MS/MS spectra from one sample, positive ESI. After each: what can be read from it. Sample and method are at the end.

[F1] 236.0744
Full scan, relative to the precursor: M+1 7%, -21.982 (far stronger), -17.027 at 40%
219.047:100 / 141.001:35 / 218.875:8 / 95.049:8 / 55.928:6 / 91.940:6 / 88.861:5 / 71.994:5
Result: [M+NH4]+ of C12H10O2S: Diphenylsulfone, O=S(=O)(c1ccccc1)c1ccccc1. (p = 0.94). Observed at 12.5 min. CE 30.
Structure candidates for C12H10O2S [M+NH4]+, most likely first: Diphenylsulfone, O=S(=O)(c1ccccc1)c1ccccc1 94%; not listed 6%

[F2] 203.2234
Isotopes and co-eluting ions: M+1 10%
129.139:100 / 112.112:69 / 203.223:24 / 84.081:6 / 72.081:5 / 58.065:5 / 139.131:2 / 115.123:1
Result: Spermine, C10H26N4, [M+H]+, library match (level 2). SMILES C(CN)CNCCCCNCCCN. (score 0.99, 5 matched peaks). Observed at 12.6 min. CE 30.

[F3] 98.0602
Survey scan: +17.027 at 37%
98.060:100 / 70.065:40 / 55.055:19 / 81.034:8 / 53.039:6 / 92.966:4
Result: Composition C5H8NO+; not identified further. Possibly formed in the source. (p = 1.00). Observed at 12.6 min. CE 30.

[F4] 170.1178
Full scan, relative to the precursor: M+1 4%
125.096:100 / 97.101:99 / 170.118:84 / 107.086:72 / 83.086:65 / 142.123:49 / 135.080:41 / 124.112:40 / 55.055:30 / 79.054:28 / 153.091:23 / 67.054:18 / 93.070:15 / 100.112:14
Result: Composition C9H16NO2+; not identified further. (p = 1.00). Observed at 12.5 min. CE 30.

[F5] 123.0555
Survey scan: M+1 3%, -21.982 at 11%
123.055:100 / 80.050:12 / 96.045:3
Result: [M+H]+ of C6H6N2O: Nicotinamide, NC(=O)c1cccnc1. (p = 0.91). Observed at 12.5 min. CE 30.
Structure candidates for C6H6N2O [M+H]+, most likely first: Nicotinamide, NC(=O)c1cccnc1 91%; not listed 9%

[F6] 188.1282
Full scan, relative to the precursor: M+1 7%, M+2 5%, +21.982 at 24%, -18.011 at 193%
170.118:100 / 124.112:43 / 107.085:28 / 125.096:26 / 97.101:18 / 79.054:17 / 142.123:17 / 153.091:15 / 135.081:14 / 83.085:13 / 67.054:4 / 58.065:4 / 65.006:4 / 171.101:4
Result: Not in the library, but it fragments like Azelaic acid (O=C(O)CCCCCCCC(=O)O) offset by -0.9840 = +HN -O. (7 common, 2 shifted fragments) That gives C9H17NO3 ([M+H]+). The scaffold is a hypothesis. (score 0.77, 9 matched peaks). Observed at 12.6 min. CE 30.

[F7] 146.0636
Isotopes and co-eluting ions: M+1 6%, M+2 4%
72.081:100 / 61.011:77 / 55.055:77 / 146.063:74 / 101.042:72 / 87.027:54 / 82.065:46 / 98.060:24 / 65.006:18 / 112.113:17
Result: Composition C6H12NOS+; not identified further. (p = 1.00). Observed at 12.5 min. CE 30.

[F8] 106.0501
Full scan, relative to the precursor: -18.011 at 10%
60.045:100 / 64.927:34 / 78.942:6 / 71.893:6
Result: C3H8NO3+; most likely C3H7NO3 as [M+H]+. No structure assigned. (p = 0.95). Observed at 12.6 min. CE 30.
Structure candidates for C3H7NO3 [M+H]+, most likely first: SERINE, NC(CO)C(=O)O 10%; not listed 90%

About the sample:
Species: Arabidopsis thaliana
MS platform: Thermo Q Exactive HF hybrid Orbitrap
This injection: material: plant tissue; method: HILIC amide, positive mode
Data set: Arabidopsis Nit1 knockout metabolomics
Repository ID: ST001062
